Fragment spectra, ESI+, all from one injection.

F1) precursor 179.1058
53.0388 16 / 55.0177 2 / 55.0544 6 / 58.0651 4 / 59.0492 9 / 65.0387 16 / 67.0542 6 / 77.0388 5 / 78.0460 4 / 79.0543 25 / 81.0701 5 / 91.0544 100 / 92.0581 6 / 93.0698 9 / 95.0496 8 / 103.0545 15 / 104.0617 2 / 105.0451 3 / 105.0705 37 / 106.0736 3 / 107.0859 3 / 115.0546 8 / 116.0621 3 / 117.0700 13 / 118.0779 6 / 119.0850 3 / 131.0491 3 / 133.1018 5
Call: Composition C11H15O2+; not identified further. tR 475 s.
Assigned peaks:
- m/z 53.0388 C4H5+ (loss of C7H10O2)
- m/z 55.0544 C4H7+ (loss of C7H8O2)
- m/z 59.0492 C3H7O+ (loss of C8H8O)
- m/z 65.0387 C5H5+ (loss of C6H10O2)
- m/z 67.0542 C5H7+ (loss of C6H8O2)
- m/z 77.0388 C6H5+ (loss of C5H10O2)
- m/z 79.0543 C6H7+ (loss of C5H8O2)
- m/z 81.0701 C6H9+ (loss of C5H6O2)
- m/z 91.0544 C7H7+ (loss of C4H8O2)
- m/z 93.0698 C7H9+ (loss of C4H6O2)
- m/z 95.0496 C6H7O+ (loss of C5H8O)
- m/z 103.0545 C8H7+ (loss of C3H8O2)
- m/z 105.0705 C8H9+ (loss of C3H6O2)
- m/z 115.0546 C9H7+ (loss of C2H8O2)
- m/z 117.0700 C9H9+ (loss of C2H6O2)
- m/z 133.1018 C10H13+ (loss of CH2O2)

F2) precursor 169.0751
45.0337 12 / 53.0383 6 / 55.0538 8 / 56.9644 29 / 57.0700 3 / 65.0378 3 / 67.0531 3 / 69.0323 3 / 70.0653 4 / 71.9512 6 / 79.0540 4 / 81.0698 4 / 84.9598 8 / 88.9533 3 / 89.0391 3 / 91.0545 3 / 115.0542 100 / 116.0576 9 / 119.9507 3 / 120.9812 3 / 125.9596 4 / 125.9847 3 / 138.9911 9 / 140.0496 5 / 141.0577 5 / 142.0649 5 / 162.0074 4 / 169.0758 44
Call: C11H9N2+; most likely C11H8N2 as [M+H]+. No structure assigned. tR 323 s.
Assigned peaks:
- m/z 53.0383 C4H5+ (loss of C7H4N2)
- m/z 115.0542 C9H7+ (loss of C2H2N2)
- m/z 140.0496 C10H6N+ (loss of CH3N)
- m/z 142.0649 C10H8N+ (loss of HCN)
- m/z 169.0758 C11H9N2+ precursor

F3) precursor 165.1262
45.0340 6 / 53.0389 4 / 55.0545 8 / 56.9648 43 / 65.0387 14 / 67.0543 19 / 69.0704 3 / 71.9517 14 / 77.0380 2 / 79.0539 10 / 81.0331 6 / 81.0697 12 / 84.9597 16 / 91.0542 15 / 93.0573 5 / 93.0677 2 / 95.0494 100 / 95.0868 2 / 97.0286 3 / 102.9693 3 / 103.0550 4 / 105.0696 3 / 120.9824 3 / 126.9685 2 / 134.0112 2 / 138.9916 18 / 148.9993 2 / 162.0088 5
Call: C11H17O+; most likely C11H16O as [M+H]+. No structure assigned. tR 457 s.
Assigned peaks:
- m/z 45.0340 C2H5O+ (loss of C9H12)
- m/z 55.0545 C4H7+ (loss of C7H10O)
- m/z 65.0387 C5H5+ (loss of C6H12O)
- m/z 67.0543 C5H7+ (loss of C6H10O)
- m/z 79.0539 C6H7+ (loss of C5H10O)
- m/z 81.0331 C5H5O+ (loss of C6H12)
- m/z 81.0697 C6H9+ (loss of C5H8O)
- m/z 91.0542 C7H7+ (loss of C4H10O)
- m/z 95.0494 C6H7O+ (loss of C5H10)

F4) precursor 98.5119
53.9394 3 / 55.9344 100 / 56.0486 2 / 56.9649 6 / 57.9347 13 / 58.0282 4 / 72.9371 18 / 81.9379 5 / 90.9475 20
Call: Unknown. tR 190 s.

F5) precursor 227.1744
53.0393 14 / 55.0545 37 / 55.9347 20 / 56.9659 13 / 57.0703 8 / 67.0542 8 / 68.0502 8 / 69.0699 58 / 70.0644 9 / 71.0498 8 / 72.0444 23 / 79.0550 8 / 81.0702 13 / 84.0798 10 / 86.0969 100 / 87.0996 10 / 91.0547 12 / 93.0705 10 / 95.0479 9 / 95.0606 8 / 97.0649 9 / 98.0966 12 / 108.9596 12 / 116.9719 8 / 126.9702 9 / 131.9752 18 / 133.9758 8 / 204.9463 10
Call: Composition C12H23N2O2+; not identified further. tR 397 s.
Assigned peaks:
- m/z 53.0393 C4H5+ (loss of C8H18N2O2)
- m/z 55.0545 C4H7+ (loss of C8H16N2O2)
- m/z 57.0703 C4H9+ (loss of C8H14N2O2)
- m/z 67.0542 C5H7+ (loss of C7H16N2O2)
- m/z 68.0502 C4H6N+ (loss of C8H17NO2)
- m/z 69.0699 C5H9+ (loss of C7H14N2O2)
- m/z 70.0644 C4H8N+ (loss of C8H15NO2)
- m/z 71.0498 C4H7O+ (loss of C8H16N2O)
- m/z 72.0444 C3H6NO+ (loss of C9H17NO)
- m/z 79.0550 C6H7+ (loss of C6H16N2O2)
- m/z 81.0702 C6H9+ (loss of C6H14N2O2)
- m/z 86.0969 C5H12N+ (loss of C7H11NO2)
- m/z 91.0547 C7H7+ (loss of C5H16N2O2)
- m/z 93.0705 C7H9+ (loss of C5H14N2O2)
- m/z 95.0606 C5H7N2+ (loss of C7H16O2)
- m/z 97.0649 C6H9O+ (loss of C6H14N2O)
- m/z 98.0966 C6H12N+ (loss of C6H11NO2)

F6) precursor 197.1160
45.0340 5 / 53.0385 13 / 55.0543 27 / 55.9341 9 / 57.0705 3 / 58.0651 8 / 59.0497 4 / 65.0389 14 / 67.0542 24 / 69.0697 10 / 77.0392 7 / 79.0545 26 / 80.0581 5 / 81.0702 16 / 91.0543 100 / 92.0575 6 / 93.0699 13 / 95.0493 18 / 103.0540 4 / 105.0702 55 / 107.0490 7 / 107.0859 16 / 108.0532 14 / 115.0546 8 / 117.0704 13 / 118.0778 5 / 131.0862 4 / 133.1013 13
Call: C11H17O3+; most likely C11H16O3 as [M+H]+. No structure assigned. tR 360 s.
Candidates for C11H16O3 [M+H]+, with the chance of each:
- Loliolide, CC1(C)CC(O)CC2(C)OC(=O)C=C12 (0.15)
- not listed (0.85)
Assigned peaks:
- m/z 45.0340 C2H5O+ (loss of C9H12O2)
- m/z 53.0385 C4H5+ (loss of C7H12O3)
- m/z 55.0543 C4H7+ (loss of C7H10O3)
- m/z 65.0389 C5H5+ (loss of C6H12O3)
- m/z 67.0542 C5H7+ (loss of C6H10O3)
- m/z 69.0697 C5H9+ (loss of C6H8O3)
- m/z 77.0392 C6H5+ (loss of C5H12O3)
- m/z 79.0545 C6H7+ (loss of C5H10O3)
- m/z 81.0702 C6H9+ (loss of C5H8O3)
- m/z 91.0543 C7H7+ (loss of C4H10O3)
- m/z 93.0699 C7H9+ (loss of C4H8O3)
- m/z 95.0493 C6H7O+ (loss of C5H10O2)
- m/z 105.0702 C8H9+ (loss of C3H8O3)
- m/z 107.0490 C7H7O+ (loss of C4H10O2)
- m/z 107.0859 C8H11+ (loss of C3H6O3)
- m/z 115.0546 C9H7+ (loss of C2H10O3)
- m/z 117.0704 C9H9+ (loss of C2H8O3)
- m/z 133.1013 C10H13+ (loss of CH2O2 + H2O)

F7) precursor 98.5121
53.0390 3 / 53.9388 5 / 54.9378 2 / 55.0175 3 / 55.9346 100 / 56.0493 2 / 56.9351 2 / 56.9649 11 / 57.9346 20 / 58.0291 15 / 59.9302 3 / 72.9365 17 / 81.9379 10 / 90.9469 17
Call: No confident match or formula. tR 355 s.

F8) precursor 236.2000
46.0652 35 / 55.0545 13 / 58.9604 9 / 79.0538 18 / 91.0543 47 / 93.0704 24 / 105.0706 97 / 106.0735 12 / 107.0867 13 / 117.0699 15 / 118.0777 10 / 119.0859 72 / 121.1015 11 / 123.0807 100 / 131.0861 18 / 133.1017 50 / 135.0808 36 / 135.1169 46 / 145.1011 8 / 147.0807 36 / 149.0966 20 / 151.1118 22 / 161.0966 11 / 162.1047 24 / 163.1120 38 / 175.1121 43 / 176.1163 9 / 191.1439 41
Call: C15H26NO+; most likely C15H25NO as [M+H]+. No structure assigned. tR 422 s.
Assigned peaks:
- m/z 46.0652 C2H8N+ (loss of C13H18O)
- m/z 55.0545 C4H7+ (loss of C11H19NO)
- m/z 79.0538 C6H7+ (loss of C9H19NO)
- m/z 91.0543 C7H7+ (loss of C8H19NO)
- m/z 93.0704 C7H9+ (loss of C8H17NO)
- m/z 105.0706 C8H9+ (loss of C7H17NO)
- m/z 107.0867 C8H11+ (loss of C7H15NO)
- m/z 117.0699 C9H9+ (loss of C6H17NO)
- m/z 118.0777 C9H10+•
- m/z 119.0859 C9H11+ (loss of C6H15NO)
- m/z 121.1015 C9H13+ (loss of C6H13NO)
- m/z 123.0807 C8H11O+ (loss of C7H15N)
- m/z 133.1017 C10H13+ (loss of C5H13NO)
- m/z 135.0808 C9H11O+ (loss of C6H15N)
- m/z 135.1169 C10H15+ (loss of C5H11NO)
- m/z 149.0966 C10H13O+ (loss of C5H13N)
- m/z 151.1118 C10H15O+ (loss of C5H11N)
- m/z 162.1047 C11H14O+•
- m/z 163.1120 C11H15O+ (loss of C4H11N)
- m/z 191.1439 C13H19O+ (loss of C2H7N)

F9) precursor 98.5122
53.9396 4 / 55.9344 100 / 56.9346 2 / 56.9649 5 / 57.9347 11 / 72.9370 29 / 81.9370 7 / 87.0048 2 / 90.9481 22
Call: No annotation. tR 220 s.

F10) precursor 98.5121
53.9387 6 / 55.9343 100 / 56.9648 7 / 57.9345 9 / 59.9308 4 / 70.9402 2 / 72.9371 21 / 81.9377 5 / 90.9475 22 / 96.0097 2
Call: No annotation. tR 154 s.

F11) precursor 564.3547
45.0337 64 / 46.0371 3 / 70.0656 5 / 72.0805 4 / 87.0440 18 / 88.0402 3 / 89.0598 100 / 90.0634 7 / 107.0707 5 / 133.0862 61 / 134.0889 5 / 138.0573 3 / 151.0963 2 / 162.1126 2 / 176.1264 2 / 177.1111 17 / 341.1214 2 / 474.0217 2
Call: [M+NH4]+ of C24H50O13: dodecaethylene glycol, OCCOCCOCCOCCOCCOCCOCCOCCOCCOCCOCCOCCO. tR 346 s.
Candidates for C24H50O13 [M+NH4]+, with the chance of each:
- dodecaethylene glycol, OCCOCCOCCOCCOCCOCCOCCOCCOCCOCCOCCOCCO (0.90)
- not listed (0.10)
Assigned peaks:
- m/z 45.0337 C2H5O+
- m/z 87.0440 C4H7O2+
- m/z 89.0598 C4H9O2+
- m/z 107.0707 C4H11O3+
- m/z 133.0862 C6H13O3+

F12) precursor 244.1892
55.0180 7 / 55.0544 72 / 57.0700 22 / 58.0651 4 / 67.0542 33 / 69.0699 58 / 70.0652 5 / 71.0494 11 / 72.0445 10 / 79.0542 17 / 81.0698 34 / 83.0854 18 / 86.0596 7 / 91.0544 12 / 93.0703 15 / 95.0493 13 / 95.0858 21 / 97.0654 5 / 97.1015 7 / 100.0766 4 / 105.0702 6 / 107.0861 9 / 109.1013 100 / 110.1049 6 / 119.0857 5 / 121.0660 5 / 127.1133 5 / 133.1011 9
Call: Composition C13H26NO3+; not identified further. tR 440 s.
Assigned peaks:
- m/z 55.0180 C3H3O+ (loss of C10H23NO2)
- m/z 55.0544 C4H7+ (loss of C9H19NO3)
- m/z 57.0700 C4H9+ (loss of C9H17NO3)
- m/z 67.0542 C5H7+ (loss of C8H19NO3)
- m/z 69.0699 C5H9+ (loss of C8H17NO3)
- m/z 70.0652 C4H8N+ (loss of C9H18O3)
- m/z 71.0494 C4H7O+ (loss of C9H19NO2)
- m/z 72.0445 C3H6NO+ (loss of C10H20O2)
- m/z 79.0542 C6H7+ (loss of C7H19NO3)
- m/z 81.0698 C6H9+ (loss of C7H17NO3)
- m/z 83.0854 C6H11+ (loss of C7H15NO3)
- m/z 86.0596 C4H8NO+ (loss of C9H18O2)
- m/z 91.0544 C7H7+ (loss of C6H19NO3)
- m/z 93.0703 C7H9+ (loss of C6H17NO3)
- m/z 95.0493 C6H7O+ (loss of C7H19NO2)
- m/z 95.0858 C7H11+ (loss of C6H15NO3)
- m/z 97.0654 C6H9O+ (loss of C7H17NO2)
- m/z 97.1015 C7H13+ (loss of C6H13NO3)
- m/z 105.0702 C8H9+ (loss of C5H17NO3)
- m/z 107.0861 C8H11+ (loss of C5H15NO3)
- m/z 109.1013 C8H13+ (loss of C5H13NO3)
- m/z 119.0857 C9H11+ (loss of C4H15NO3)
- m/z 133.1011 C10H13+ (loss of C3H13NO3)

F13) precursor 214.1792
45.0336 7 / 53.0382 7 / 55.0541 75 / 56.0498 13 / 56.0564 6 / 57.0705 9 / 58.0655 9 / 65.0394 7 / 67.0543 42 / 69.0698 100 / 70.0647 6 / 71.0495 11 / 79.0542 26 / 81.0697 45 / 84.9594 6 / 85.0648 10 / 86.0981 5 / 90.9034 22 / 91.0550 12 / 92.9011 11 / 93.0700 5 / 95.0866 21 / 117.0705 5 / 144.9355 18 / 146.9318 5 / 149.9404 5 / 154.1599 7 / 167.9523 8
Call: Composition C12H24NO2+; not identified further. tR 404 s.
Assigned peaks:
- m/z 45.0336 C2H5O+ (loss of C10H19NO)
- m/z 53.0382 C4H5+ (loss of C8H19NO2)
- m/z 55.0541 C4H7+ (loss of C8H17NO2)
- m/z 56.0498 C3H6N+ (loss of C9H18O2)
- m/z 57.0705 C4H9+ (loss of C8H15NO2)
- m/z 58.0655 C3H8N+ (loss of C9H16O2)
- m/z 65.0394 C5H5+ (loss of C7H19NO2)
- m/z 67.0543 C5H7+ (loss of C7H17NO2)
- m/z 69.0698 C5H9+ (loss of C7H15NO2)
- m/z 70.0647 C4H8N+ (loss of C8H16O2)
- m/z 71.0495 C4H7O+ (loss of C8H17NO)
- m/z 79.0542 C6H7+ (loss of C6H17NO2)
- m/z 81.0697 C6H9+ (loss of C6H15NO2)
- m/z 85.0648 C5H9O+ (loss of C7H15NO)
- m/z 91.0550 C7H7+ (loss of C5H17NO2)
- m/z 93.0700 C7H9+ (loss of C5H15NO2)
- m/z 95.0866 C7H11+ (loss of C5H13NO2)
- m/z 117.0705 C9H9+ (loss of C3H15NO2)
- m/z 154.1599 C10H20N+ (loss of C2H4O2)

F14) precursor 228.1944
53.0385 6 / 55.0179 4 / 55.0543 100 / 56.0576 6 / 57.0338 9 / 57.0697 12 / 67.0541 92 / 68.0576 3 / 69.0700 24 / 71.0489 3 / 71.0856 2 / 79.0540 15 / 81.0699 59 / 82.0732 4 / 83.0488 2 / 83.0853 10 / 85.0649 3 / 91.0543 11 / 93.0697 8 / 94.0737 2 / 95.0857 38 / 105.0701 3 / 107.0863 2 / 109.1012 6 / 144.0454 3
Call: Composition C13H26NO2+; not identified further. tR 483 s.
Assigned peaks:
- m/z 53.0385 C4H5+ (loss of C9H21NO2)
- m/z 55.0543 C4H7+ (loss of C9H19NO2)
- m/z 57.0338 C3H5O+ (loss of C10H21NO)
- m/z 57.0697 C4H9+ (loss of C9H17NO2)
- m/z 67.0541 C5H7+ (loss of C8H19NO2)
- m/z 69.0700 C5H9+ (loss of C8H17NO2)
- m/z 79.0540 C6H7+ (loss of C7H19NO2)
- m/z 81.0699 C6H9+ (loss of C7H17NO2)
- m/z 83.0853 C6H11+ (loss of C7H15NO2)
- m/z 91.0543 C7H7+ (loss of C6H19NO2)
- m/z 93.0697 C7H9+ (loss of C6H17NO2)
- m/z 95.0857 C7H11+ (loss of C6H15NO2)
- m/z 109.1012 C8H13+ (loss of C5H13NO2)

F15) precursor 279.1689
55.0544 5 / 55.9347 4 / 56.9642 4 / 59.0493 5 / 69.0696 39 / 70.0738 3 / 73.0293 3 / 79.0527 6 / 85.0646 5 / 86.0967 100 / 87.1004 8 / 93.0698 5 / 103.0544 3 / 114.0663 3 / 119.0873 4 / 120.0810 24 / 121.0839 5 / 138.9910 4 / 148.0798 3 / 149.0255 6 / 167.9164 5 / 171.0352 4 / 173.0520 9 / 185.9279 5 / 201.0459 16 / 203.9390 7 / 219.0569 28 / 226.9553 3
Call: C15H23N2O3+; most likely C15H22N2O3 as [M+H]+. No structure assigned. tR 333 s.
Assigned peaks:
- m/z 55.0544 C4H7+
- m/z 59.0493 C3H7O+
- m/z 69.0696 C5H9+
- m/z 85.0646 C5H9O+ (loss of C10H14N2O2)
- m/z 86.0967 C5H12N+ (loss of C10H11NO3)
- m/z 93.0698 C7H9+ (loss of C8H14N2O3)
- m/z 120.0810 C8H10N+ (loss of C7H13NO3)

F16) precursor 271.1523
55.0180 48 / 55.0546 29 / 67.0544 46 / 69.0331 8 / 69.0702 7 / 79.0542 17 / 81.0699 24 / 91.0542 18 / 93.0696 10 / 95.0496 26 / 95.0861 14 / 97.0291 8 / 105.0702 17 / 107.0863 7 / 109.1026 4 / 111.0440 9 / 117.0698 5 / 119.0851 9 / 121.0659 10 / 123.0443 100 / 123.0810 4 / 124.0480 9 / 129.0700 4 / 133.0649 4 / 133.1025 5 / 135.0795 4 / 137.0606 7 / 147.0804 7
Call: C14H23O5+; most likely C14H22O5 as [M+H]+. No structure assigned. tR 428 s.
Assigned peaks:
- m/z 55.0180 C3H3O+
- m/z 55.0546 C4H7+
- m/z 67.0544 C5H7+
- m/z 69.0331 C4H5O+
- m/z 69.0702 C5H9+
- m/z 79.0542 C6H7+ (loss of C8H16O5)
- m/z 81.0699 C6H9+ (loss of C8H14O5)
- m/z 91.0542 C7H7+ (loss of C7H16O5)
- m/z 93.0696 C7H9+ (loss of C7H14O5)
- m/z 95.0496 C6H7O+ (loss of C8H16O4)
- m/z 95.0861 C7H11+ (loss of C7H12O5)
- m/z 97.0291 C5H5O2+ (loss of C9H18O3)
- m/z 105.0702 C8H9+ (loss of C6H14O5)
- m/z 107.0863 C8H11+ (loss of C6H12O5)
- m/z 111.0440 C6H7O2+ (loss of C8H16O3)
- m/z 117.0698 C9H9+ (loss of C5H14O5)
- m/z 119.0851 C9H11+ (loss of C5H12O5)
- m/z 121.0659 C8H9O+ (loss of C6H14O4)
- m/z 123.0443 C7H7O2+ (loss of C7H16O3)
- m/z 123.0810 C8H11O+ (loss of C6H12O4)
- m/z 137.0606 C8H9O2+ (loss of C6H14O3)
- m/z 147.0804 C10H11O+ (loss of C4H12O4)

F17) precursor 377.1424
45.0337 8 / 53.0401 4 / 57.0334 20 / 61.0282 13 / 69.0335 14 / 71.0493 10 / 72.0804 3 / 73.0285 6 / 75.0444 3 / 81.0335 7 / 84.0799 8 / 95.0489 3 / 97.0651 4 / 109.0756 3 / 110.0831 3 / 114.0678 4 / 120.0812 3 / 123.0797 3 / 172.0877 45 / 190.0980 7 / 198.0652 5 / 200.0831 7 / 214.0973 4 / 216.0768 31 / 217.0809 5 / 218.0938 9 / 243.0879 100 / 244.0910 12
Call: C17H20N4O6, [M+H]+: Riboflavin or an isomer (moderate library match). Cc1cc2nc3c(=O)[nH]c(=O)nc-3n(CC(O)C(O)C(O)CO)c2cc1C. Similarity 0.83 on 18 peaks. tR 322 s.
Assigned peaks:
- m/z 57.0334 C3H5O+
- m/z 61.0282 C2H5O2+
- m/z 69.0335 C4H5O+
- m/z 71.0493 C4H7O+
- m/z 73.0285 C3H5O2+
- m/z 75.0444 C3H7O2+
- m/z 81.0335 C5H5O+
- m/z 172.0877 C10H10N3+
- m/z 190.0980 C10H12N3O+ (loss of C7H9NO5)
- m/z 214.0973 C12H12N3O+ (loss of C5H9NO5)
- m/z 216.0768 C11H10N3O2+ (loss of C6H11NO4)
- m/z 243.0879 C12H11N4O2+ (loss of C5H10O4)

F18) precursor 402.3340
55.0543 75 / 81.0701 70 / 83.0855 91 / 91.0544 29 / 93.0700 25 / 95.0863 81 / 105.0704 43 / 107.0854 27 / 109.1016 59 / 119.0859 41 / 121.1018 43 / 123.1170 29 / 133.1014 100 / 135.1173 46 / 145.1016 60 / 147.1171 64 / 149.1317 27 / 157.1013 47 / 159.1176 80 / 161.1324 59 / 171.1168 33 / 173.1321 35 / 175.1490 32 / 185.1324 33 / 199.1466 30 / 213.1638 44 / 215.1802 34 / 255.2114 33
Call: Composition C26H44NO2+; not identified further. tR 451 s.
Assigned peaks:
- m/z 55.0543 C4H7+
- m/z 81.0701 C6H9+
- m/z 83.0855 C6H11+
- m/z 91.0544 C7H7+
- m/z 93.0700 C7H9+
- m/z 95.0863 C7H11+
- m/z 105.0704 C8H9+
- m/z 107.0854 C8H11+
- m/z 109.1016 C8H13+
- m/z 119.0859 C9H11+
- m/z 121.1018 C9H13+
- m/z 123.1170 C9H15+
- m/z 133.1014 C10H13+
- m/z 135.1173 C10H15+
- m/z 145.1016 C11H13+
- m/z 147.1171 C11H15+
- m/z 149.1317 C11H17+
- m/z 157.1013 C12H13+
- m/z 159.1176 C12H15+
- m/z 161.1324 C12H17+
- m/z 171.1168 C13H15+
- m/z 173.1321 C13H17+
- m/z 175.1490 C13H19+
- m/z 185.1324 C14H17+
- m/z 213.1638 C16H21+ (loss of C10H23NO2)
- m/z 215.1802 C16H23+ (loss of C10H21NO2)
- m/z 255.2114 C19H27+ (loss of C7H17NO2)

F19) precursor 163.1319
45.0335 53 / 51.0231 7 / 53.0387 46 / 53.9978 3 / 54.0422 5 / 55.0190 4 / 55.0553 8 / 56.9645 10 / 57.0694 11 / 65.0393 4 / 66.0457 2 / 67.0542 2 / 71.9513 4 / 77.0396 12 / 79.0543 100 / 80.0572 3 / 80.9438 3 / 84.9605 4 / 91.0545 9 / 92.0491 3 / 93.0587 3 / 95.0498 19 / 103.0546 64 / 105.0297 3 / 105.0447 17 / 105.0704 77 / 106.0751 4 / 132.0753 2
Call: C8H19O3+; most likely C8H18O3 as [M+H]+. No structure assigned. tR 382 s.
Assigned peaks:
- m/z 45.0335 C2H5O+ (loss of C6H14O2)
- m/z 51.0231 C4H3+ (loss of C4H16O3)
- m/z 53.0387 C4H5+ (loss of C4H14O3)
- m/z 55.0553 C4H7+ (loss of C4H12O3)
- m/z 57.0694 C4H9+ (loss of C4H10O3)
- m/z 79.0543 C6H7+ (loss of C2H12O3)

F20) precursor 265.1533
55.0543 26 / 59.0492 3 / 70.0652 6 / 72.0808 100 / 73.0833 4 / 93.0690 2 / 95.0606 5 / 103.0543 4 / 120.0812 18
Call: Level 2: Valylphenylalanine | C14H20N2O3 | [M+H]+ | CC(C)C(N)C(O)=NC(Cc1ccccc1)C(=O)O. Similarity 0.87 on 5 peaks. tR 311 s.
Assigned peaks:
- m/z 55.0543 C4H7+
- m/z 72.0808 C4H10N+ (loss of C10H11NO3)
- m/z 103.0543 C8H7+ (loss of C6H14N2O3)
- m/z 120.0812 C8H10N+ phenylalanine immonium

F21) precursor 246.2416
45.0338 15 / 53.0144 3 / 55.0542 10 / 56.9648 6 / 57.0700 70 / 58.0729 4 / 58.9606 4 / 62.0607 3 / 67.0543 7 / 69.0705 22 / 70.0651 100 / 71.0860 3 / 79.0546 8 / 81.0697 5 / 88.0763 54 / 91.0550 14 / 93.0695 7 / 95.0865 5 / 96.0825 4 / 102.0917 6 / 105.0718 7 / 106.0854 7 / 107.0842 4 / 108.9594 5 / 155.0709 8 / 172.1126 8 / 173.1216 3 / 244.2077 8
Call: Composition C14H32NO2+; not identified further. tR 429 s.
Assigned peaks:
- m/z 45.0338 C2H5O+
- m/z 55.0542 C4H7+ (loss of C10H25NO2)
- m/z 57.0700 C4H9+ (loss of C10H23NO2)
- m/z 67.0543 C5H7+ (loss of C9H25NO2)
- m/z 69.0705 C5H9+ (loss of C9H23NO2)
- m/z 79.0546 C6H7+ (loss of C8H25NO2)
- m/z 81.0697 C6H9+ (loss of C8H23NO2)
- m/z 93.0695 C7H9+ (loss of C7H23NO2)
- m/z 95.0865 C7H11+ (loss of C7H21NO2)

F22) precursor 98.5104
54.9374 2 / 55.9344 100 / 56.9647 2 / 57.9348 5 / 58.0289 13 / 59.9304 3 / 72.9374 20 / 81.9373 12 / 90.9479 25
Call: No annotation. tR 276 s.

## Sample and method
Sample origin: Scopalina hapalia
Study design: Crude dichloromethane-methanol extracts of the marine sponge Scopalina hapalia were analysed by LC-MS/MS for molecular networking and compound isolation. The runs are fractions or extracts of one sponge specimen.
Material: marine sponge
Extract: dichloromethane-methanol (1:1) crude extract
Method: UHPLC-HRMS/MS positive mode
Data set: Scopalina crude extracts
Tags: Marine sponge
